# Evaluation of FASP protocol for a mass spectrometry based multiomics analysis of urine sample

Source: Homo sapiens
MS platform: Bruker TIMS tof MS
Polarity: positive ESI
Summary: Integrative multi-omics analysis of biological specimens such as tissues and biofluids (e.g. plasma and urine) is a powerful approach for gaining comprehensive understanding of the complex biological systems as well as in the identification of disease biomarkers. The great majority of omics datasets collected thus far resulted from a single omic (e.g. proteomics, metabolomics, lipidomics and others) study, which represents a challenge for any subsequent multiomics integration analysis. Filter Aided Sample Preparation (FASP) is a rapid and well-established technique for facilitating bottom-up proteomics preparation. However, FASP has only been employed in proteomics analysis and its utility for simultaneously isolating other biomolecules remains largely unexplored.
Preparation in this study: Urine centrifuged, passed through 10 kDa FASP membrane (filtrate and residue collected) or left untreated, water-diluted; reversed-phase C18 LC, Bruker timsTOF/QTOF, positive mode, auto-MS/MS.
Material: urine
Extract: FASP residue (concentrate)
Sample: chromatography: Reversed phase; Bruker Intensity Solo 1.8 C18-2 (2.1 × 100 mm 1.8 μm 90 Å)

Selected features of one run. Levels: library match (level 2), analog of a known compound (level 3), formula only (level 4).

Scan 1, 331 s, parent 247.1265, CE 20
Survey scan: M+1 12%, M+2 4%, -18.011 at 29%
70.0282 100 C3H4NO+
86.0956 86 C5H12N+
44.0490 77 C2H6N+
74.0237 60 C2H4NO2+
55.0535 49 C4H7+
41.0380 45 C3H5+
70.0646 41 C4H8N+
69.0696 36 C5H9+
53.0384 33 C4H5+
107.0484 29 C7H7O+
153.0535 26 C8H9O3+ (C2H10N2O2 lost)
43.0181 26 C2H3O+
83.0482 26 C5H7O+
132.1016 20 C6H14NO2+
45.0333 19 C2H5O+
171.0647 19 C8H11O4+ (C2H8N2O lost)
88.0379 18 C3H6NO2+
201.1221 17 C9H17N2O3+ (CH2O2 lost)
Identity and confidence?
Best ion formula, uncertain: C10H19N2O5+. Estimated probability 0.80.

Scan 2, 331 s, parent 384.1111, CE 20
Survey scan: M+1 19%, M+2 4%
252.0701 100
162.0758 37
384.1109 27 C14H18N5O8+ precursor
188.0551 20 C8H6N5O+
192.0499 17
136.0607 16 C5H6N5+ protonated adenine
253.0727 13
234.0594 10 C8H12NO7+
148.0603 9
206.0663 5 C8H8N5O2+
119.0351 5 C5H3N4+
Identity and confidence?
S-N6-succinyladenosine, O=C(O)CC(Nc1ncnc2c1ncn2C1OC(CO)C(O)C1O)C(=O)O; C14H17N5O8, [M+H]+. No standard was run. Class: Purine nucleosides. Estimated probability 0.96.
Possible structures for C14H17N5O8 [M+H]+ (probability): S-N6-succinyladenosine, O=C(O)CC(Nc1ncnc2c1ncn2C1OC(CO)C(O)C1O)C(=O)O, p=96%; something else, p=4%

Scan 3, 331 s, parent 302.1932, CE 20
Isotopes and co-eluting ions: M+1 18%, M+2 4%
85.0274 100 C4H5O2+
60.0801 79 C3H10N+
302.1930 35 C15H28NO5+ precursor
43.0176 33 C2H3O+
57.0325 32 C3H5O+
55.0542 22 C4H7+
113.0577 20
225.1106 19 C12H17O4+ (C3H11NO lost)
71.0491 17 C4H7O+
53.0376 16 C4H5+
41.0389 14 C3H5+
58.0648 14 C3H8N+
95.0843 14 C7H11+
225.0745 13
86.0952 12 C5H12N+
42.0336 12 C2H4N+
45.0563 11
141.0525 10
Annotation?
[M+H]+ of CAR 8:1;O, C15H27NO5 (rule-based lipid annotation). The places of the oxygens and of any double bond are not determined.

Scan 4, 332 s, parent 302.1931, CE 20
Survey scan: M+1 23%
85.0281 100 C4H5O2+
302.1942 66 C15H28NO5+ precursor
60.0803 64 C3H10N+
57.0337 45 C3H5O+
43.0182 43 C2H3O+
55.0534 33 C4H7+
56.0493 27 C3H6N+
44.0493 26 C2H6N+
45.0328 24 C2H5O+
67.0539 24 C5H7+
41.0383 23 C3H5+
225.1096 19 C12H17O4+ (C3H11NO lost)
71.0481 18 C4H7O+
198.0798 16
197.0791 15
81.0670 14
125.0678 13
58.0371 13
Annotation?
CAR 8:1;O, C15H27NO5, [M+H]+; acylcarnitine by its class-specific fragments. The places of the oxygens and of any double bond are not determined.

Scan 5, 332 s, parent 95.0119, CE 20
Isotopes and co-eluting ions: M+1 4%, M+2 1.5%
53.0019 100 C3HO+ (C2H2O lost)
95.0123 18 C5H3O2+ precursor
51.0227 15 C4H3+ (CO2 lost)
What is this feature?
Composition C5H3O2+; not identified further. Estimated probability 1.00.
Possible structures (probability): Monomethyl fumarate, COC(=O)C=CC(=O)O as [M+H-2H2O]+, p=26%; 2-oxabicyclo[3.1.0]hexa-1(5),3-dien-6-one, O=c1c2ccoc12 as [M+H]+, p=5%; something else, p=69%

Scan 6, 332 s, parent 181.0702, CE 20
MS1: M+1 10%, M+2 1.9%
181.0708 100 C7H9N4O2+ precursor
138.0649 77 C6H8N3O+ (HNCO lost)
42.0337 64 C2H4N+
163.0607 29 C7H7N4O+ (H2O lost)
69.0440 23 C3H5N2+
137.0807 17 C6H9N4+ (CO2 lost)
67.0283 11 C3H3N2+
135.0633 8
56.0484 8 C3H6N+
164.0642 7
110.0715 6
83.0608 6 C4H7N2+ (C3H2N2O2 lost)
108.0567 5
123.0413 5
108.0688 4
124.0483 4
Annotation?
C7H8N4O2, [M+H]+: Theobromine or an isomer (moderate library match). Cn1cnc2c1c(=O)[nH]c(=O)n2C. Class: Imidazopyrimidines.

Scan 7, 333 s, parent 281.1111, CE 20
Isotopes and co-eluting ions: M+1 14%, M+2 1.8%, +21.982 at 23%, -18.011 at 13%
130.0490 100 C5H8NO3+
107.0483 74 C7H7O+
84.0439 52 C4H6NO+
56.0481 41 C3H6N+
83.0591 22 C4H7N2+
41.0387 18 C3H5+
129.0652 14 C5H9N2O2+
147.0775 12
108.0522 10
152.0705 9
131.0520 9
53.0381 8 C4H5+
268.1269 7
194.0255 6
135.0799 6 C9H11O+
57.0704 5 C4H9+
55.9334 5
126.0891 5
Which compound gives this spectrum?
Ion C13H17N2O5+, likely [M+H]+ of C13H16N2O5; structure open. Class: Carboxylic acids and derivatives. Estimated probability 0.93.
Possible structures for C13H16N2O5 [M+H]+ (probability): NC(=O)CCC(NC(=O)Cc1ccc(O)cc1)C(=O)O (in silico), p=21%; 3-hydroxyphenylacetoylglutamine, NC(=O)CCC(NC(=O)Cc1cccc(O)c1)C(=O)O, p=8%; something else, p=71%

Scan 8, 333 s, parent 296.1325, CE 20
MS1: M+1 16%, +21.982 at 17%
150.0756 100
55.0179 13 C3H3O+
57.0327 9 C3H5O+
151.0789 8
43.0535 6 C3H7+
57.0440 5 C2H5N2+
56.0493 5 C3H6N+
45.0336 4 C2H5O+
72.0434 4 C3H6NO+
What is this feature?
Ion C12H18N5O4+, likely [M+H]+ of C12H17N5O4; structure open. Estimated probability 0.94.
